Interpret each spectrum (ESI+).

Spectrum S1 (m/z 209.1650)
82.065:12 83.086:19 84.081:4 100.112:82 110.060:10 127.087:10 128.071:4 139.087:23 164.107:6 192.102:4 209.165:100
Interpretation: The ion is C12H21N2O+. Retention time: 177 s.
Peaks: m/z 209.165 C12H21N2O+ precursor; m/z 164.107 C10H14NO+ (C2H7N lost); m/z 139.087 C7H11N2O+ (C5H10 lost); m/z 127.087 C6H11N2O+ (C6H10 lost); m/z 110.060 C6H8NO+ (C6H13N lost); m/z 100.112 C6H14N+; m/z 84.081 C5H10N+; m/z 83.086 C6H11+; m/z 82.065 C5H8N+

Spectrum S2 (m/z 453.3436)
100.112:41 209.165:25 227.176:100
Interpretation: The ion is C24H45N4O4+. Retention time: 176 s.
Peaks: m/z 227.176 C12H23N2O2+; m/z 209.165 C12H21N2O+; m/z 100.112 C6H14N+

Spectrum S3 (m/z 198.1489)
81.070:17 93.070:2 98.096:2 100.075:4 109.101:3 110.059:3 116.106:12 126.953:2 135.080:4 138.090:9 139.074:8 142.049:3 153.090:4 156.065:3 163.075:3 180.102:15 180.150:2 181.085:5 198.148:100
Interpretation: The ion is C11H20NO2+. Retention time: 178 s.
Peaks: m/z 198.148 C11H20NO2+ precursor; m/z 153.090 C9H13O2+ (C2H7N lost); m/z 138.090 C8H12NO+ (C3H8O lost); m/z 135.080 C9H11O+ (C2H9NO lost); m/z 116.106 C6H14NO+ (C5H6O lost); m/z 110.059 C6H8NO+ (C5H12O lost); m/z 109.101 C8H13+ (C3H7NO2 lost); m/z 100.075 C5H10NO+ (C6H10O lost); m/z 98.096 C6H12N+; m/z 93.070 C7H9+; m/z 81.070 C6H9+

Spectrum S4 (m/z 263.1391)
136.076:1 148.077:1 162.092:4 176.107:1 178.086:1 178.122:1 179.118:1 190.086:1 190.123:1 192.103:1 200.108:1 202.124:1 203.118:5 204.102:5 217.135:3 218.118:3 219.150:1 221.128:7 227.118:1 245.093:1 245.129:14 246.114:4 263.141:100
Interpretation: Unassigned. Retention time: 156 s.

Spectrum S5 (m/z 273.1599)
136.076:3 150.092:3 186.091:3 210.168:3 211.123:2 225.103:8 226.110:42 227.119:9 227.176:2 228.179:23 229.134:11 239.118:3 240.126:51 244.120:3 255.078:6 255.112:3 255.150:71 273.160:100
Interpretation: C16H21N2O2+; most likely C16H20N2O2 as [M+H]+. No structure assigned. Retention time: 146 s.
Peaks: m/z 273.160 C16H21N2O2+ precursor; m/z 255.150 C16H19N2O+ (H2O lost); m/z 240.126 C15H16N2O+•; m/z 229.134 C14H17N2O+ (C2H4O lost); m/z 227.119 C14H15N2O+ (C2H6O lost); m/z 226.110 C14H14N2O+•; m/z 225.103 C14H13N2O+ (C2H8O lost); m/z 186.091 C12H12NO+ (C4H9NO lost); m/z 150.092 C9H12NO+

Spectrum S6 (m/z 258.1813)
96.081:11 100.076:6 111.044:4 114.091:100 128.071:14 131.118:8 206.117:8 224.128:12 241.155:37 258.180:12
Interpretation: C12H24N3O3+; most likely C12H23N3O3 as [M+H]+. No structure assigned. Class: Fatty Acyls. Retention time: 130 s.
Peaks: m/z 258.180 C12H24N3O3+ precursor; m/z 241.155 C12H21N2O3+ (NH3 lost); m/z 131.118 C6H15N2O+; m/z 128.071 C6H10NO2+; m/z 114.091 C6H12NO+; m/z 111.044 C6H7O2+; m/z 100.076 C5H10NO+; m/z 96.081 C6H10N+
Possible structures for C12H23N3O3 [M+H]+ (probability): NC(=O)CCCCCNC(=O)CCCCC(N)=O (in silico), p=0.18; not listed, p=0.82

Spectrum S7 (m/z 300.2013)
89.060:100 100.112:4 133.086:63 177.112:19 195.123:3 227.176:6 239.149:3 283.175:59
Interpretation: Hexaethylene glycol, OCCOCCOCCOCCOCCOCCO; C12H26O7, [M+NH4]+. No standard was run. Class: Organooxygen compounds. Retention time: 176 s.
Peaks: m/z 283.175 C12H27O7+ (NH3 lost); m/z 133.086 C6H13O3+; m/z 89.060 C4H9O2+
Possible structures for C12H26O7 [M+NH4]+ (probability): Hexaethylene glycol, OCCOCCOCCOCCOCCOCCO, p=0.95; not listed, p=0.05

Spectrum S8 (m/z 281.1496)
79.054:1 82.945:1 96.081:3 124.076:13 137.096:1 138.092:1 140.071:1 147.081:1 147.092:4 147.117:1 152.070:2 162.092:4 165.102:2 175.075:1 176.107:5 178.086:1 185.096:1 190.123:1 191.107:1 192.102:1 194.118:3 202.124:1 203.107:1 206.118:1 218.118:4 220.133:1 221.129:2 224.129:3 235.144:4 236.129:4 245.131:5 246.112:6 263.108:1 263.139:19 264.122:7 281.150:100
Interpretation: The ion is C14H21N2O4+. Retention time: 166 s.
Peaks: m/z 281.150 C14H21N2O4+ precursor; m/z 264.122 C14H18NO4+ (NH3 lost); m/z 263.139 C14H19N2O3+ (H2O lost); m/z 246.112 C14H16NO3+ (H2O + NH3 lost); m/z 236.129 C13H18NO3+ (CH3NO lost); m/z 235.144 C13H19N2O2+ (CH2O2 lost); m/z 221.129 C12H17N2O2+ (C2H4O2 lost); m/z 220.133 C13H18NO2+ (CH3NO2 lost); m/z 218.118 C13H16NO2+ (CH5NO2 lost); m/z 206.118 C12H16NO2+ (C2H5NO2 lost); m/z 203.107 C13H15O2+ (CH6N2O2 lost); m/z 194.118 C11H16NO2+ (C3H5NO2 lost); m/z 192.102 C11H14NO2+ (C3H7NO2 lost); m/z 191.107 C12H15O2+ (C2H6N2O2 lost); m/z 190.123 C12H16NO+ (C2H5NO3 lost); m/z 185.096 C13H13O+ (CH8N2O3 lost); m/z 178.086 C10H12NO2+; m/z 176.107 C11H14NO+; m/z 175.075 C11H11O2+; m/z 165.102 C9H13N2O+; m/z 162.092 C10H12NO+; m/z 152.070 C8H10NO2+; m/z 147.117 C11H15+; m/z 147.092 C9H11N2+; m/z 147.081 C10H11O+; m/z 140.071 C7H10NO2+; m/z 138.092 C8H12NO+; m/z 137.096 C9H13O+; m/z 124.076 C7H10NO+; m/z 96.081 C6H10N+; m/z 79.054 C6H7+

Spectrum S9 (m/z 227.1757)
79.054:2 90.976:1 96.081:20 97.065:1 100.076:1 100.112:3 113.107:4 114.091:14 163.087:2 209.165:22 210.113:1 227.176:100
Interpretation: The ion is C12H23N2O2+. Retention time: 145 s.
Peaks: m/z 227.176 C12H23N2O2+ precursor; m/z 209.165 C12H21N2O+ (H2O lost); m/z 114.091 C6H12NO+; m/z 113.107 C6H13N2+; m/z 100.112 C6H14N+; m/z 96.081 C6H10N+; m/z 79.054 C6H7+

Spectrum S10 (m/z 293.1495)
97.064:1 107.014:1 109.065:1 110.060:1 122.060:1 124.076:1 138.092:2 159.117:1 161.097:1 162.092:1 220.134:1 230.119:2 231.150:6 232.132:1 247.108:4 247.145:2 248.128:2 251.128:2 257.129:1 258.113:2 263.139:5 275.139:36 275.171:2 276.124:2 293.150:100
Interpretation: C15H21N2O4+; most likely C15H20N2O4 as [M+H]+. No structure assigned. Retention time: 165 s.
Peaks: m/z 293.150 C15H21N2O4+ precursor; m/z 276.124 C15H18NO4+ (NH3 lost); m/z 275.139 C15H19N2O3+ (H2O lost); m/z 263.139 C14H19N2O3+ (CH2O lost); m/z 258.113 C15H16NO3+ (H2O + NH3 lost); m/z 251.128 C14H19O4+ (CH2N2 lost); m/z 248.128 C14H18NO3+ (CH3NO lost); m/z 247.145 C14H19N2O2+ (CH2O2 lost); m/z 247.108 C13H15N2O3+ (C2H6O lost); m/z 231.150 C14H19N2O+ (CH2O3 lost); m/z 162.092 C10H12NO+; m/z 138.092 C8H12NO+
Possible structures for C15H20N2O4 [M+H]+ (probability): Epiderstatin, CC1CC(C)C(O)=NC1=CC(=O)CC1CC(=O)N=C(O)C1, p=0.27; CC1CC(C)C(O)=C(C(=N)CC2CC(=O)NC(=O)C2)C1=O, p=0.11; CC12C(=O)N3CCCN4C(=O)C1(C)C1(C)C4(O)OC3C21C, p=0.05; Bripiodionen, CC(C)C1OC(=C2C(=O)C(CC(N)=O)N=C2O)C=CC1C, p=0.05; CC1CC(C)C(O)=C(C(=O)CC2CC(=O)NC(=O)C2)C1=N, p=0.03; not listed, p=0.49

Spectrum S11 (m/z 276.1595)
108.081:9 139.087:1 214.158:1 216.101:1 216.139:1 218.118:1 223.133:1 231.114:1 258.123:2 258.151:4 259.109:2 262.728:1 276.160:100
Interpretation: The ion is C16H22NO3+. Retention time: 165 s.
Peaks: m/z 276.160 C16H22NO3+ precursor; m/z 223.133 C13H19O3+ (C3H3N lost); m/z 218.118 C13H16NO2+ (C3H6O lost); m/z 216.139 C14H18NO+ (C2H4O2 lost); m/z 216.101 C13H14NO2+ (C3H8O lost); m/z 214.158 C15H20N+ (CH2O3 lost); m/z 108.081 C7H10N+
Possible structures for C16H21NO3 [M+H]+ (probability): Annotine, CC12CC34C5CCCN3CC=CC4(O)C1CC5OC2=O, p=0.13; O=C1CC2=C(CCCN3CCC4=CCC(O)CC423)CO1, p=0.06; Annotinine, CC1CC23C4CCCN2CC2OC2C13C1CC4OC1=O, p=0.04; not listed, p=0.77

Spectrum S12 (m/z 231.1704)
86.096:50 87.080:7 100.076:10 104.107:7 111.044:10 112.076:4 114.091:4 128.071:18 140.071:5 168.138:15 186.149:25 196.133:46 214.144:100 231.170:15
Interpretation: C11H23N2O3+; most likely C11H22N2O3 as [M+H]+. No structure assigned. Class: Fatty Acyls. Retention time: 137 s.
Peaks: m/z 231.170 C11H23N2O3+ precursor; m/z 214.144 C11H20NO3+ (NH3 lost); m/z 196.133 C11H18NO2+ (H2O + NH3 lost); m/z 186.149 C10H20NO2+ (CH3NO lost); m/z 168.138 C10H18NO+ (CH5NO2 lost); m/z 128.071 C6H10NO2+; m/z 111.044 C6H7O2+; m/z 104.107 C5H14NO+; m/z 100.076 C5H10NO+; m/z 87.080 C5H11O+; m/z 86.096 C5H12N+
Possible structures for C11H22N2O3 [M+H]+ (probability): NC(=O)CCCCC(=O)NCCCCCO (in silico), p=0.14; not listed, p=0.86

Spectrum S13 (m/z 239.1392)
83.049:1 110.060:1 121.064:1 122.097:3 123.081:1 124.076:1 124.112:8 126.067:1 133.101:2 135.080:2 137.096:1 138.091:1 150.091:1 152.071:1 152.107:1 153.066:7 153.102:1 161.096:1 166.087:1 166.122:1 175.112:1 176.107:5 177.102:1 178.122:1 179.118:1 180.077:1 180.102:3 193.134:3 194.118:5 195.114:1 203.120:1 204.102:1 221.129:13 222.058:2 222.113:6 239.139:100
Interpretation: The ion is C12H19N2O3+. Retention time: 170 s.
Peaks: m/z 239.139 C12H19N2O3+ precursor; m/z 222.113 C12H16NO3+ (NH3 lost); m/z 221.129 C12H17N2O2+ (H2O lost); m/z 204.102 C12H14NO2+ (H2O + NH3 lost); m/z 195.114 C10H15N2O2+ (C2H4O lost); m/z 194.118 C11H16NO2+ (CH3NO lost); m/z 193.134 C11H17N2O+ (CH2O2 lost); m/z 180.102 C10H14NO2+ (C2H5NO lost); m/z 179.118 C10H15N2O+ (C2H4O2 lost); m/z 178.122 C11H16NO+ (CH3NO2 lost); m/z 177.102 C10H13N2O+ (C2H6O2 lost); m/z 176.107 C11H14NO+ (CH5NO2 lost); m/z 166.122 C10H16NO+ (C2H3NO2 lost); m/z 166.087 C9H12NO2+ (C3H7NO lost); m/z 161.096 C11H13O+ (CH6N2O2 lost); m/z 153.102 C8H13N2O+ (C4H6O2 lost); m/z 153.066 C7H9N2O2+ (C5H10O lost); m/z 152.107 C9H14NO+ (C3H5NO2 lost); m/z 152.071 C8H10NO2+ (C4H9NO lost); m/z 150.091 C9H12NO+ (C3H7NO2 lost); m/z 138.091 C8H12NO+; m/z 137.096 C9H13O+; m/z 135.080 C9H11O+; m/z 133.101 C10H13+; m/z 124.112 C8H14N+; m/z 124.076 C7H10NO+; m/z 123.081 C8H11O+; m/z 122.097 C8H12N+; m/z 121.064 C8H9O+; m/z 110.060 C6H8NO+; m/z 83.049 C5H7O+

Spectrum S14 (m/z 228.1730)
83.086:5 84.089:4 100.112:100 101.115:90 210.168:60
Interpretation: No confident match or formula. Retention time: 174 s.

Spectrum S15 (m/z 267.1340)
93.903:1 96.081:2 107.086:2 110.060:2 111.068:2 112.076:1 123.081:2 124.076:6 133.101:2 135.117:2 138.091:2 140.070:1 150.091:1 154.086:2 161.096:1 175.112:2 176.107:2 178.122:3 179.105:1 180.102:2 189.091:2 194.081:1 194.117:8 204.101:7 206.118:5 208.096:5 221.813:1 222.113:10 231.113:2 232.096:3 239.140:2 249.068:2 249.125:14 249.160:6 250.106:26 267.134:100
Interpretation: The ion is C13H19N2O4+. Retention time: 166 s.
Peaks: m/z 267.134 C13H19N2O4+ precursor; m/z 250.106 C13H16NO4+ (NH3 lost); m/z 239.140 C12H19N2O3+ (CO lost); m/z 232.096 C13H14NO3+ (H2O + NH3 lost); m/z 231.113 C13H15N2O2+ (2 H2O lost); m/z 222.113 C12H16NO3+ (CH3NO lost); m/z 208.096 C11H14NO3+ (C2H5NO lost); m/z 206.118 C12H16NO2+ (CH3NO2 lost); m/z 204.101 C12H14NO2+ (CH5NO2 lost); m/z 194.117 C11H16NO2+ (C2H3NO2 lost); m/z 194.081 C10H12NO3+ (C3H7NO lost); m/z 189.091 C12H13O2+ (CH6N2O2 lost); m/z 180.102 C10H14NO2+ (C3H5NO2 lost); m/z 178.122 C11H16NO+ (C2H3NO3 lost); m/z 176.107 C11H14NO+ (C2H5NO3 lost); m/z 175.112 C12H15O+ (CH4N2O3 lost); m/z 161.096 C11H13O+; m/z 154.086 C8H12NO2+; m/z 150.091 C9H12NO+; m/z 140.070 C7H10NO2+; m/z 138.091 C8H12NO+; m/z 135.117 C10H15+; m/z 133.101 C10H13+; m/z 124.076 C7H10NO+; m/z 123.081 C8H11O+; m/z 112.076 C6H10NO+; m/z 110.060 C6H8NO+; m/z 107.086 C8H11+; m/z 96.081 C6H10N+

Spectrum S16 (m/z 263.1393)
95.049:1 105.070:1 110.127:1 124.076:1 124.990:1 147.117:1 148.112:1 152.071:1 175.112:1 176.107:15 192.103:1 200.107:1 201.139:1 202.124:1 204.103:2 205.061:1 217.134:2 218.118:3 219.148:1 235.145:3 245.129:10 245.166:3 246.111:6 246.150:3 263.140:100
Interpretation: The ion is C14H19N2O3+. Retention time: 167 s.
Peaks: m/z 263.140 C14H19N2O3+ precursor; m/z 245.129 C14H17N2O2+ (H2O lost); m/z 218.118 C13H16NO2+ (CH3NO lost); m/z 217.134 C13H17N2O+ (CH2O2 lost); m/z 205.061 C10H9N2O3+ (C4H10 lost); m/z 204.103 C12H14NO2+ (C2H5NO lost); m/z 201.139 C13H17N2+ (CH2O3 lost); m/z 200.107 C13H14NO+ (CH5NO2 lost); m/z 192.103 C11H14NO2+ (C3H5NO lost); m/z 176.107 C11H14NO+ (C3H5NO2 lost); m/z 175.112 C12H15O+ (C2H4N2O2 lost); m/z 152.071 C8H10NO2+; m/z 148.112 C10H14N+; m/z 147.117 C11H15+; m/z 124.076 C7H10NO+; m/z 105.070 C8H9+; m/z 95.049 C6H7O+

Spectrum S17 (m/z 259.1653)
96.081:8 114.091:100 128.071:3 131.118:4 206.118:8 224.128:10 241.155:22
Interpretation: C12H23N2O4+; most likely C12H22N2O4 as [M+H]+. No structure assigned. Class: Fatty Acyls. Retention time: 169 s.
Peaks: m/z 241.155 C12H21N2O3+ (H2O lost); m/z 224.128 C12H18NO3+ (H2O + NH3 lost); m/z 206.118 C12H16NO2+ (2 H2O + NH3 lost); m/z 114.091 C6H12NO+; m/z 96.081 C6H10N+
Possible structures for C12H22N2O4 [M+H]+ (probability): NC(=O)CCCCCNC(=O)CCCCC(=O)O (in silico), p=0.15; not listed, p=0.85

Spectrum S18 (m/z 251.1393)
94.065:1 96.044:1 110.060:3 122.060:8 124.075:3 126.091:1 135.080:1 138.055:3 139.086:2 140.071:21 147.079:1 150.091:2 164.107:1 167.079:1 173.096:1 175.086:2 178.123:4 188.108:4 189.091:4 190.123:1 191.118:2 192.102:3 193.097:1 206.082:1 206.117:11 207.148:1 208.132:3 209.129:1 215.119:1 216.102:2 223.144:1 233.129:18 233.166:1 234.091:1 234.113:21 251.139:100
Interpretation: C13H19N2O3+; most likely C13H18N2O3 as [M+H]+. No structure assigned. Retention time: 169 s.
Peaks: m/z 251.139 C13H19N2O3+ precursor; m/z 234.113 C13H16NO3+ (NH3 lost); m/z 233.129 C13H17N2O2+ (H2O lost); m/z 216.102 C13H14NO2+ (H2O + NH3 lost); m/z 208.132 C12H18NO2+ (HNCO lost); m/z 206.117 C12H16NO2+ (CH3NO lost); m/z 206.082 C11H12NO3+ (C2H7N lost); m/z 192.102 C11H14NO2+ (C2H5NO lost); m/z 191.118 C11H15N2O+ (C2H4O2 lost); m/z 190.123 C12H16NO+ (CH3NO2 lost); m/z 189.091 C12H13O2+ (CH6N2O lost); m/z 188.108 C12H14NO+ (CH5NO2 lost); m/z 178.123 C11H16NO+ (C2H3NO2 lost); m/z 175.086 C10H11N2O+ (C3H8O2 lost); m/z 164.107 C10H14NO+ (C3H5NO2 lost); m/z 150.091 C9H12NO+; m/z 140.071 C7H10NO2+; m/z 139.086 C7H11N2O+; m/z 138.055 C7H8NO2+; m/z 124.075 C7H10NO+; m/z 122.060 C7H8NO+; m/z 110.060 C6H8NO+; m/z 94.065 C6H8N+

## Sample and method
Source given for the study: environmental samples
Acquired on: Q Exactive
Material: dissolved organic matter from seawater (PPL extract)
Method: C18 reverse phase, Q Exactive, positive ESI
Extract: solid phase extraction (PPL), methanol
Study: Lab ETNP 2017 and 2018
